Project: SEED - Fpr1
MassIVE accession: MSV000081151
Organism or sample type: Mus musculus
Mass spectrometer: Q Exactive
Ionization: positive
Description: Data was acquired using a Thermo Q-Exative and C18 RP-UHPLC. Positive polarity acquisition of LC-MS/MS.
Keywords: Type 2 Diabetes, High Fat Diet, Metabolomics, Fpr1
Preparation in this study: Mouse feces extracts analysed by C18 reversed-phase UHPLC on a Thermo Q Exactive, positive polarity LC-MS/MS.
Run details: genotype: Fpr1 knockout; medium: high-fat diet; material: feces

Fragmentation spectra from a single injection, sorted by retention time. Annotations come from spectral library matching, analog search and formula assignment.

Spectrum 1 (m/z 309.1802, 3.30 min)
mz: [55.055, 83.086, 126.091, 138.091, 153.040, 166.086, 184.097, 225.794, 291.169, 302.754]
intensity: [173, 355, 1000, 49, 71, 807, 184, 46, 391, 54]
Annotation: Fragments: 291.169 C16H23N2O3+, 184.097 C9H14NO3+, 166.086 C9H12NO2+, 126.091 C7H12NO+, 83.086 C6H11+, 55.055 C4H7+. Formula C16H24N2O4 ([M+H]+), rings plus double bonds: 6. No structure assigned.

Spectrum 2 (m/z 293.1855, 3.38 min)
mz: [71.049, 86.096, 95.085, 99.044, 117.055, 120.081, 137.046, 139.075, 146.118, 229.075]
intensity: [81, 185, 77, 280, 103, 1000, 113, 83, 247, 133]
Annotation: Likely formula C16H24N2O3 ([M+H]+, ion C16H25N2O3+). Class: Carboxylic acids and derivatives.
Possible structures for C16H24N2O3 [M+H]+ (probability): COC(=O)C(CC(C)C)NC(=O)C(N)Cc1ccccc1 (20%); not listed (80%)

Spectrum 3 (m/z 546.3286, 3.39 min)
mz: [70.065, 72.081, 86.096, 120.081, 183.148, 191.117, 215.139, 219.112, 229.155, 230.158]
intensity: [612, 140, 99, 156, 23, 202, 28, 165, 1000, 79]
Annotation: Main product ions: 229.155 C11H21N2O3+, 70.065 C4H8N+. The ion is C28H44N5O6+. Class: Polypeptides.

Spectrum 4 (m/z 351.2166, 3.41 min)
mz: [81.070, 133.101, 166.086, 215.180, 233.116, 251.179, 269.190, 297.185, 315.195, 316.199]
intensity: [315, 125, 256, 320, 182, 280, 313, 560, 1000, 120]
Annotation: Fragment formulas: 315.195 C20H27O3+, 297.185 C20H25O2+, 215.180 C16H23+, 81.070 C6H9+. Likely formula C20H30O5 ([M+H]+, ion C20H31O5+).

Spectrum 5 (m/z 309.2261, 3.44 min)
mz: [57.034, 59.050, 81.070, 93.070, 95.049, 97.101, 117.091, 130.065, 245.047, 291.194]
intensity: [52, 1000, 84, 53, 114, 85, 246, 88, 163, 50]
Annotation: Assigned ions: 117.091 C6H13O2+, 59.050 C3H7O+. Likely formula C15H32O6 ([M+H]+, ion C15H33O6+). Class: Organooxygen compounds.
Possible structures for C15H32O6 [M+H]+ (probability): PPG (5), CC(O)COC(C)COC(C)COC(C)COC(C)CO (28%); CC(O)COCC(C)OC(C)COCC(C)OC(C)CO (8%); CC(O)COC(C)COCC(C)OCC(C)OCC(C)O (4%); OCCCOCCCOCCCOCCCOCCCO (3%); not listed (57%)

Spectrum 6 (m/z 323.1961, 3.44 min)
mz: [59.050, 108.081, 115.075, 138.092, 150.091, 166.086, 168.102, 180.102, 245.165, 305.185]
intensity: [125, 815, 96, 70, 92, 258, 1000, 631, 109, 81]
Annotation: Fragments: 180.102 C10H14NO2+, 168.102 C9H14NO2+, 108.081 C7H10N+. Ion formula probably C17H27N2O4+.

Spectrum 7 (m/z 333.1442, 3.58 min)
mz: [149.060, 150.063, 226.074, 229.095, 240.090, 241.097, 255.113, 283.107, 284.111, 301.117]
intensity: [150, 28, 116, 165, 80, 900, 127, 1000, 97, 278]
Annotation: Fragments: 301.117 C16H17N2O4+, 283.107 C16H15N2O3+, 241.097 C14H13N2O2+. Likely formula C17H20N2O5 ([M+H]+, ion C17H21N2O5+).

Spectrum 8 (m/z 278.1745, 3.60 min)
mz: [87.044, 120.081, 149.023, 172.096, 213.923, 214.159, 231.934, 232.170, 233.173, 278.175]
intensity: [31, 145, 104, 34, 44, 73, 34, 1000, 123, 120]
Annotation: Peaks explained: 232.170 C15H22NO+, 214.159 C15H20N+, 149.023 C8H5O3+, 120.081 C8H10N+. Likely formula C16H23NO3 ([M+H]+, ion C16H24NO3+). Class: Carboxylic acids and derivatives.
Possible structures for C16H23NO3 [M+H]+ (probability): CCCCCC(=O)CNC(Cc1ccccc1)C(=O)O (in silico) (18%); not listed (82%)

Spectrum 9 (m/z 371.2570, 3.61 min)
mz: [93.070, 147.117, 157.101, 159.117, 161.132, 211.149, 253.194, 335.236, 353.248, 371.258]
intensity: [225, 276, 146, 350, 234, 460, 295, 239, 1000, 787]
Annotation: Main product ions: 353.248 C24H33O2+, 211.149 C16H19+, 159.117 C12H15+. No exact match. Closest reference: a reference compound, CC(C=CC(=O)O)C1CCC2C3C(O)CC4CC(O)CCC4(C)C3CCC12C ([M+H-H2O]+ 373.2737), shifted by -2.0157 (-H2). 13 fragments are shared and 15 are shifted. That gives C24H35O3+. The link is tentative.

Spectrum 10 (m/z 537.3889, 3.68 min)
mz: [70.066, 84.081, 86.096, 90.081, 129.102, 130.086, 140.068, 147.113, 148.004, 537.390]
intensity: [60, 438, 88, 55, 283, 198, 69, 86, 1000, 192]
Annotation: Main product ions: 130.086 C6H12NO2+, 129.102 C6H13N2O+, 86.096 C5H12N+, 84.081 C5H10N+. The ion is C30H53N2O6+. Class: Steroids and steroid derivatives.

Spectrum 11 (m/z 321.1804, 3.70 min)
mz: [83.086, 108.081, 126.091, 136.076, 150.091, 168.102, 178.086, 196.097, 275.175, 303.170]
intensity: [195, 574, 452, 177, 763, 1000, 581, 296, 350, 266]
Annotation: Assigned ions: 275.175 C16H23N2O2+, 178.086 C10H12NO2+, 168.102 C9H14NO2+, 150.091 C9H12NO+, 126.091 C7H12NO+, 108.081 C7H10N+. Likely formula C17H24N2O4 ([M+H]+, ion C17H25N2O4+).

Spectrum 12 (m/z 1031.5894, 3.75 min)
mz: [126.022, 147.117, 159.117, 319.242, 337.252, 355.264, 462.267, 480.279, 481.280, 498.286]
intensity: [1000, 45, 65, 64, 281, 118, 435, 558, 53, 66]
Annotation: Fragment formulas: 462.267 C26H40NO4S+, 355.264 C24H35O2+, 159.117 C12H15+, 147.117 C11H15+, 126.022 C2H8NO3S+. The ion is C52H91N2O14S2+. Class: Steroids and steroid derivatives.
Possible structures for C26H45NO7S [2M+H]+ (probability): taurohyocholic acid, CC(CCC(=O)NCCS(=O)(=O)O)C1CCC2C3C(O)C(O)C4CC(O)CCC4(C)C3CCC12C (30%); not listed (70%)

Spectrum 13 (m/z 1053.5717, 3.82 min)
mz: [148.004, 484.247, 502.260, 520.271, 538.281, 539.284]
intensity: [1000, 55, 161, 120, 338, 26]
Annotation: The ion is C52H90N2NaO14S2+. Class: Steroids and steroid derivatives.
Possible structures for C26H45NO7S [2M+Na]+ (probability): taurohyocholic acid, CC(CCC(=O)NCCS(=O)(=O)O)C1CCC2C3C(O)C(O)C4CC(O)CCC4(C)C3CCC12C (13%); Taurocholic acid, CC(CCC(=O)NCCS(=O)(=O)O)C1CCC2C3C(O)CC4CC(O)CCC4(C)C3CC(O)C12C (7%); not listed (80%)

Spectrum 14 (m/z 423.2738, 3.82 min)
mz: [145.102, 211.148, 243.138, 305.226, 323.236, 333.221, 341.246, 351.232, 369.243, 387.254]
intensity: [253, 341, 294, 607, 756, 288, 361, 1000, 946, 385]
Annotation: Peaks explained: 369.243 C24H33O3+, 351.232 C24H31O2+, 323.236 C23H31O+, 305.226 C23H29+. The ion is C24H39O6+. Class: Steroids and steroid derivatives.

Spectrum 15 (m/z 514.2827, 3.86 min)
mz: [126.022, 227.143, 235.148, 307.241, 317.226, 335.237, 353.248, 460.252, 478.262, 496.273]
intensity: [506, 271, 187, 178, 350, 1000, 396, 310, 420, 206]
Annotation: Fragment formulas: 478.262 C26H40NO5S+, 335.237 C24H31O+, 126.022 C2H8NO3S+. The ion is C26H44NO7S+. Class: Steroids and steroid derivatives.

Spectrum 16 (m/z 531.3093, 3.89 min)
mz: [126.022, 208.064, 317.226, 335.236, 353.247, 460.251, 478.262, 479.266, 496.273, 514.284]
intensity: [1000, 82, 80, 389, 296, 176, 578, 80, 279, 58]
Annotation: Fragment formulas: 496.273 C26H42NO6S+, 478.262 C26H40NO5S+, 460.251 C26H38NO4S+, 126.022 C2H8NO3S+. Ion formula probably C26H47N2O7S+. Class: Steroids and steroid derivatives.
Possible structures for C26H43NO7S [M+NH4]+ (probability): CC(CCC(=O)NCCS(=O)(=O)O)C1CCC2C3C(=O)C(O)C4CC(O)CCC4(C)C3CCC12C (in silico) (14%); not listed (86%)

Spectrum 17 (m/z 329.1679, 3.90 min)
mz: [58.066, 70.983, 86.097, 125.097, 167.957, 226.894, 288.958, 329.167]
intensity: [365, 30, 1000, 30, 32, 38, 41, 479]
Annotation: Fragments: 86.097 C5H12N+, 58.066 C3H8N+. The ion is C19H25N2OS+. Class: Benzothiazines.
Possible structures (probability): Hydroxyethylpromethazine, CC(CN1c2ccccc2Sc2ccccc21)[N+](C)(C)CCO as [M]+ (30%); Levomepromazine, COc1ccc2c(c1)N(CC(C)CN(C)C)c1ccccc1S2 as [M+H]+ (14%); 1-[10-[3-(dimethylamino)propyl]phenothiazin-2-yl]ethanol, CC(O)c1ccc2c(c1)N(CCCN(C)C)c1ccccc1S2 as [M+H]+ (9%); not listed (47%)

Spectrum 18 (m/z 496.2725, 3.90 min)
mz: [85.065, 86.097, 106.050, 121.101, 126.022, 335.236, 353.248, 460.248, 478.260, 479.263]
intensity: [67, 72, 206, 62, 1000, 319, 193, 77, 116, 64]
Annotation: Main product ions: 335.236 C24H31O+, 126.022 C2H8NO3S+. The ion is C26H42NO6S+. Class: Steroids and steroid derivatives. May be an in-source fragment of 15.

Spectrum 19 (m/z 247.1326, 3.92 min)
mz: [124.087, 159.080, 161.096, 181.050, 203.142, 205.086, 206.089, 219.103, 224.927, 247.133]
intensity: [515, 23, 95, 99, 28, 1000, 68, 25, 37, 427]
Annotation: Assigned ions: 205.086 C12H13O3+, 161.096 C11H13O+. The ion is C15H19O3+.

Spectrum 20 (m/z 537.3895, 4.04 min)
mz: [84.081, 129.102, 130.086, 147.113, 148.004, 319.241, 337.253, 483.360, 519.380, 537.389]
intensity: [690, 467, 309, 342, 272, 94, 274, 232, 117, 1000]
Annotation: Fragment formulas: 147.113 C6H15N2O2+, 129.102 C6H13N2O+, 84.081 C5H10N+. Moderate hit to Lys-CA, C12CCC(C(C)CCC(=O)NC(CCCCN)C(=O)O)C1(C)C(O)CC1C2C(O)CC2CC(O)CCC21C; C30H52N2O6 as [M+H]+. The formula is firmer than the structure. The spectrum does not separate it from Lys-bMCA (CC(CCC(=O)NC(CCCCN)C(=O)O)C1CCC2C3C(O)C(O)C4CC(O)CCC4(C)C3CCC12C).

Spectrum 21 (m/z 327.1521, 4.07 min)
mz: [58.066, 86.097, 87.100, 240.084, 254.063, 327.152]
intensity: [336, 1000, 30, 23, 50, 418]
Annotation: Main product ions: 254.063 C15H12NOS+, 86.097 C5H12N+, 58.066 C3H8N+. Acepromazine, C19H22N2OS, [M+H]+, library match (level 2). SMILES CC(=O)c1ccc2c(c1)N(CCCN(C)C)c1ccccc1S2. Class: Organoheterocyclic compounds / Benzothiazines.

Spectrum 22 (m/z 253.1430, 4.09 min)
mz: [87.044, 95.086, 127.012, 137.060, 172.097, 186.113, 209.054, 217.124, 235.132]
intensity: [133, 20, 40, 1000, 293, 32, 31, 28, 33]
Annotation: Fragments: 137.060 C8H9O2+, 87.044 C4H7O2+. Likely formula C14H20O4 ([M+H]+, ion C14H21O4+).

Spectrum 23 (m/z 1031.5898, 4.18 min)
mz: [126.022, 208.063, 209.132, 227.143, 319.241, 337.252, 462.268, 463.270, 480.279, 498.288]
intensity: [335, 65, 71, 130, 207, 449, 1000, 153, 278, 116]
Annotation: Assigned ions: 498.288 C26H44NO6S+, 227.143 C16H19O+, 126.022 C2H8NO3S+. The ion is C52H91N2O14S2+. Class: Steroids and steroid derivatives.
Possible structures for C26H45NO7S [2M+H]+ (probability): Taurocholic acid, CC(CCC(=O)NCCS(=O)(=O)O)C1CCC2C3C(O)CC4CC(O)CCC4(C)C3CC(O)C12C (30%); not listed (70%)

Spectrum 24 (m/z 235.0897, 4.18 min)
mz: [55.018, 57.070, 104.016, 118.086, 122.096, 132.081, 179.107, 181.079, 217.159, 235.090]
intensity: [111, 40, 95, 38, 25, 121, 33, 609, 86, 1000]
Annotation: Assigned ions: 181.079 C9H13N2S+, 132.081 C9H10N+, 55.018 C3H3O+. Likely formula C12H14N2OS ([M+H]+, ion C12H15N2OS+). Class: Benzene and substituted derivatives.
Possible structures for C12H14N2OS [M+H]+ (probability): 2-(2,6-dimethylphenyl)imino-1,3-thiazinan-4-one, Cc1cccc(C)c1N=C1NC(=O)CCS1 (49%); 2-(2,4-dimethylphenyl)imino-1,3-thiazinan-4-one, Cc1ccc(N=C2NC(=O)CCS2)c(C)c1 (13%); not listed (38%)

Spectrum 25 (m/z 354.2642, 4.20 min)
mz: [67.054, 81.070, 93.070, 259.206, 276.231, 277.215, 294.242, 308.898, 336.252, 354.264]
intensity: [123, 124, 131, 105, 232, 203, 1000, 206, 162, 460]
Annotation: Assigned ions: 294.242 C18H32NO2+, 93.070 C7H9+. The ion is C20H36NO4+.

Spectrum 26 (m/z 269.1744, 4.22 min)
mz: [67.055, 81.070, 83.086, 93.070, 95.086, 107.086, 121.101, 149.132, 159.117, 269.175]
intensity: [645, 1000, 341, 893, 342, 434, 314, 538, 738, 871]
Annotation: Fragments: 159.117 C12H15+, 149.132 C11H17+, 107.086 C8H11+, 93.070 C7H9+, 81.070 C6H9+, 67.055 C5H7+. The ion is C15H25O4+.

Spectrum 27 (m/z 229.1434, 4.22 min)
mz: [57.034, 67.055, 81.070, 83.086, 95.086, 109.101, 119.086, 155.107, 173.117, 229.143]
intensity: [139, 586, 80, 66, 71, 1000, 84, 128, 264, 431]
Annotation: Fragment formulas: 173.117 C9H17O3+, 109.101 C8H13+, 67.055 C5H7+. Likely formula C12H20O4 ([M+H]+, ion C12H21O4+).

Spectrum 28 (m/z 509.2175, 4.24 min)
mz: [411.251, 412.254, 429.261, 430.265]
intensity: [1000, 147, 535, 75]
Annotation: Main product ions: 429.261 C24H38NaO5+, 411.251 C24H36NaO4+. Likely formula C24H38O8S ([M+Na]+, ion C24H38NaO8S+). Class: Steroids and steroid derivatives.
Possible structures for C24H38O8S [M+Na]+ (probability): CC(CCC(=O)O)C1CCC2C3C(O)CC4CC(OS(=O)(=O)O)CCC4(C)C3CC(=O)C12C (in silico) (13%); CC(CCC(=O)O)C1CCC2C3C(OS(=O)(=O)O)CC4CC(=O)CCC4(C)C3CC(O)C12C (13%); CC(CCC(=O)O)C1CCC2C3C(=O)CC4CC(O)CCC4(C)C3CC(OS(=O)(=O)O)C12C (in silico) (3%); not listed (71%)

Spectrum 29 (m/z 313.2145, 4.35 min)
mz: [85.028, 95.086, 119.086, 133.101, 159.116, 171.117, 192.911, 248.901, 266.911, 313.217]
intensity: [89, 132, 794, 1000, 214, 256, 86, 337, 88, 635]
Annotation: Fragment formulas: 133.101 C10H13+, 119.086 C9H11+. The ion is C21H29O2+.

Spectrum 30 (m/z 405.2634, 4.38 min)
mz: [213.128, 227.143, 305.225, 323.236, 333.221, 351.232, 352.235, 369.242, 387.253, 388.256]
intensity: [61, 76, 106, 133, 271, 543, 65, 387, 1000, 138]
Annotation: Main product ions: 387.253 C24H35O4+, 369.242 C24H33O3+, 351.232 C24H31O2+, 333.221 C24H29O+, 323.236 C23H31O+, 305.225 C23H29+. Likely formula C24H36O5 ([M+H]+, ion C24H37O5+). Class: Steroids and steroid derivatives.
Possible structures for C24H36O5 [M+H]+ (probability): 12alpha-hydroxy-3,7-diketocholanic acid, CC(CCC(=O)O)C1CCC2C3C(=O)CC4CC(=O)CCC4(C)C3CC(O)C12C (15%); 3alpha,12alpha-Dihydroxy-6-oxo-5beta-chol-7-en-24-oic Acid, CC(CCC(=O)O)C1CCC2C3=CC(=O)C4CC(O)CCC4(C)C3CC(O)C21C (9%); 6,7-diketolithocholic acid, CC(CCC(=O)O)C1CCC2C3C(=O)C(=O)C4CC(O)CCC4(C)C3CCC12C (4%); 3alpha-Hydroxy-1,7-dioxo-5beta-cholan-24-oic Acid, CC(CCC(=O)O)C1CCC2C3C(=O)CC4CC(O)CC(=O)C4(C)C3CCC12C (4%); 2beta,3beta-Dihydroxy-6-oxo-5alpha-chol-7-en-24-oic acid, CC(CCC(=O)O)C1CCC2C3=CC(=O)C4CC(O)C(O)CC4(C)C3CCC21C (3%); not listed (65%)

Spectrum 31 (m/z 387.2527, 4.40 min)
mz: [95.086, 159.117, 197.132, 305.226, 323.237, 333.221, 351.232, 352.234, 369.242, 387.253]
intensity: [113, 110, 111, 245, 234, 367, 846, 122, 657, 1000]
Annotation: Peaks explained: 369.242 C24H33O3+, 351.232 C24H31O2+, 333.221 C24H29O+, 323.237 C23H31O+, 305.226 C23H29+, 95.086 C7H11+. The ion is C24H35O4+. Class: Steroids and steroid derivatives. May be an in-source fragment of 30.

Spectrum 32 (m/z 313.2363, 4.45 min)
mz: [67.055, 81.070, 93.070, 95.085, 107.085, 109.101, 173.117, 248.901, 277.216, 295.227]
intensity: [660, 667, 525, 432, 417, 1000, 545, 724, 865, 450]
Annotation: Assigned ions: 277.216 C18H29O2+, 109.101 C8H13+, 81.070 C6H9+, 67.055 C5H7+. The ion is C18H33O4+.

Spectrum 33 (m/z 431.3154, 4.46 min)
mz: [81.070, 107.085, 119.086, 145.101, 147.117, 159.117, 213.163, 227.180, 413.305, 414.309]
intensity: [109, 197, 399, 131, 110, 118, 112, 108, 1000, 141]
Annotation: Peaks explained: 413.305 C27H41O3+, 213.163 C16H21+, 159.117 C12H15+, 145.101 C11H13+, 119.086 C9H11+, 107.085 C8H11+. The ion is C27H43O4+. Class: Steroids and steroid derivatives.

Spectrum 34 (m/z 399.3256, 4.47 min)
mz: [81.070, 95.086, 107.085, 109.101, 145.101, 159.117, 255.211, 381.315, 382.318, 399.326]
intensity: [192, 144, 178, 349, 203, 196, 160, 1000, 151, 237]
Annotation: Fragments: 381.315 C27H41O+, 109.101 C8H13+. The ion is C27H43O2+. Class: Steroids and steroid derivatives.

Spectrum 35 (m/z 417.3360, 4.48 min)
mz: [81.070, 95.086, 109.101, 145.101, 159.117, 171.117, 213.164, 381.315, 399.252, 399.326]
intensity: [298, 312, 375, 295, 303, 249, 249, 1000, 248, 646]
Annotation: Main product ions: 399.326 C27H43O2+, 381.315 C27H41O+, 109.101 C8H13+. The ion is C27H45O3+. Class: Steroids and steroid derivatives.

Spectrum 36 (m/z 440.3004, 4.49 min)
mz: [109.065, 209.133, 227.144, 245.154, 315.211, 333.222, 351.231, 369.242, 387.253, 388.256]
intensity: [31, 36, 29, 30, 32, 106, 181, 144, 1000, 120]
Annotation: Likely formula C24H38O6 ([M+NH4]+, ion C24H42NO6+). Class: Steroids and steroid derivatives.
Possible structures for C24H38O6 [M+NH4]+ (probability): CC(CCC(=O)O)C1CCC2C3C(O)CC4CC(O)CCC4(C)C3C(=O)C(O)C12C (10%); CC(CCC(=O)O)C1CCC2C3C(=O)C(O)C4CC(O)CCC4(C)C3CC(O)C12C (8%); Monoketocholic acid, CC(CCC(=O)O)C1CCC2C3C(O)CC4CC(O)CC(=O)C4(C)C3CC(O)C12C (4%); CC(CCC(=O)O)C1CCC2C3C(O)CC4CC(=O)C(O)CC4(C)C3CC(O)C12C (3%); not listed (75%)

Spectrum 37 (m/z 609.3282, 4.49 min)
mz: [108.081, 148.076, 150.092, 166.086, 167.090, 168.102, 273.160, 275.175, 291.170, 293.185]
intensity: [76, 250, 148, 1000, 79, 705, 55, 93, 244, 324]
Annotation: Assigned ions: 293.185 C16H25N2O3+, 168.102 C9H14NO2+, 166.086 C9H12NO2+. The ion is C33H45N4O7+. Class: Tetrapyrroles and derivatives.

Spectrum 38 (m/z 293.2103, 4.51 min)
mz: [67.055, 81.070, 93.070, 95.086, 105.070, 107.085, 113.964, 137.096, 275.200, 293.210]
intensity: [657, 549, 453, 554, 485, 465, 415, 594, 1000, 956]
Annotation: Main product ions: 275.200 C18H27O2+, 137.096 C9H13O+, 95.086 C7H11+, 67.055 C5H7+. The ion is C18H29O3+.
